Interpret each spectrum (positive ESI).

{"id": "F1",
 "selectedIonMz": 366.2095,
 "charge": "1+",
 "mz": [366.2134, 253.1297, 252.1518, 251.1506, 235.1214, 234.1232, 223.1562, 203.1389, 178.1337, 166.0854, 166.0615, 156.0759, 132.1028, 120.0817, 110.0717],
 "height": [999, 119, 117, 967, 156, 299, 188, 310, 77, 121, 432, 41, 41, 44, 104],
 "assignment": ["C17H28N5O4+ precursor", "C11H17N4O3+", "", "C12H19N4O2+", "", "C12H16N3O2+", "C11H19N4O+", "C9H19N2O3+", "C10H16N3+", "", "C7H8N3O2+", "C6H10N3O2+", "C6H14NO2+", "C8H10N+", "C5H8N3+"]}
ID: Ion C17H28N5O4+, likely [M+H]+ of C17H27N5O4; structure open. Retention time: 0.8 min.

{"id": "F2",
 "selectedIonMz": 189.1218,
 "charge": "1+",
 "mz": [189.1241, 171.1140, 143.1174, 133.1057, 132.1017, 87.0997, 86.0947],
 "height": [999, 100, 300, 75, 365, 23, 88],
 "assignment": ["C8H17N2O3+ precursor", "C8H15N2O2+ (loss of H2O)", "C7H15N2O+ (loss of CH2O2)", "", "C6H14NO2+ (loss of C2H3NO)", "", ""]}
ID: Ion C8H17N2O3+, likely [M+H]+ of C8H16N2O3; structure open. Likely class: Carboxylic acids and derivatives. Retention time: 0.8 min.
Chance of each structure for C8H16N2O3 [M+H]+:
  17% Gly-Ile, CCC(C)C(NC(=O)CN)C(=O)O
  83% other

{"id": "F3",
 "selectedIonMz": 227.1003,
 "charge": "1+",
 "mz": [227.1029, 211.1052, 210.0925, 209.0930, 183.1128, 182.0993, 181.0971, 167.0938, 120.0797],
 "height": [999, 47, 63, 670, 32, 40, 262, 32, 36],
 "assignment": ["C10H15N2O4+ precursor", "", "", "C10H13N2O3+ (loss of H2O)", "C9H15N2O2+ (loss of CO2)", "", "C9H13N2O2+ (loss of CH2O2)", "", "C8H10N+"]}
ID: Composition C10H15N2O4+; not identified further. Likely class: Carboxylic acids and derivatives. Possibly formed in the source. Retention time: 1.1 min.

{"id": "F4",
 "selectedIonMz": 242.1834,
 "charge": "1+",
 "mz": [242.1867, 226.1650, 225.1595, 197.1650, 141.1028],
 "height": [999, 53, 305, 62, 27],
 "assignment": ["C12H24N3O2+ precursor", "", "C12H21N2O2+ (loss of NH3)", "C11H21N2O+ (loss of CH3NO)", "C7H13N2O+"]}
ID: Ion C12H24N3O2+, likely [M+H]+ of C12H23N3O2; structure open. Retention time: 1.2 min.
Chance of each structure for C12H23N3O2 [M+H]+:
  40% 3-(4-aminobutyl)-6-(2-methylpropyl)piperazine-2,5-dione, CC(C)CC1NC(=O)C(CCCCN)NC1=O
  10% 3-(4-aminobutyl)-6-[(2S)-butan-2-yl]piperazine-2,5-dione, CCC(C)C1NC(=O)C(CCCCN)NC1=O (in silico)
  50% other

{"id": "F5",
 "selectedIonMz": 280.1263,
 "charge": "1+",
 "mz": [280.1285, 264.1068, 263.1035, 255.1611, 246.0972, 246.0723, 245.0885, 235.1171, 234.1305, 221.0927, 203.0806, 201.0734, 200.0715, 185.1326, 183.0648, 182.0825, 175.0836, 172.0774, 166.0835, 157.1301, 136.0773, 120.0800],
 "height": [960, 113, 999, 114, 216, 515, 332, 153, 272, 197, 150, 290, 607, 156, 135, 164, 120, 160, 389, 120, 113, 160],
 "assignment": ["C13H18N3O4+ precursor", "", "C13H15N2O4+ (loss of NH3)", "", "", "", "", "", "", "C11H13N2O3+ (loss of C2H5NO)", "C11H11N2O2+ (loss of C2H7NO2)", "", "C12H10NO2+ (loss of CH8N2O2)", "", "C9H11O4+ (loss of C4H7N3)", "C9H12NO3+ (loss of C4H6N2O)", "", "C11H10NO+", "C4H12N3O4+", "", "C8H10NO+", "C8H10N+"]}
ID: Ion C13H18N3O4+, likely [M+H]+ of C13H17N3O4; structure open. Retention time: 1.2 min.
Chance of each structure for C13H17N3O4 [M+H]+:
  45% asparaginyl-phenylalanine, NC(=O)CC(N)C(=O)NC(Cc1ccccc1)C(=O)O
  55% other

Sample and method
Mass spectrometer: maXis
Study design: Mice with atopic dermatitis model samples grouped G1 to G4 were analysed by LC-MS, alongside cultures of Staphylococcus aureus SA113 extracted with different solvents. Blanks and a standard mix were run for quality control.
Preparation in this study: Mouse samples and SA113 culture extracts (EtOAc/CHCl3 or MeOH) analysed by LC-MS on a maXis qTOF instrument.
This injection: run type: medium control; strain: SA113; extract: methanol
Title: Staphylococcus aureus SA113 - Mice atopic dermatitis experiments
Repository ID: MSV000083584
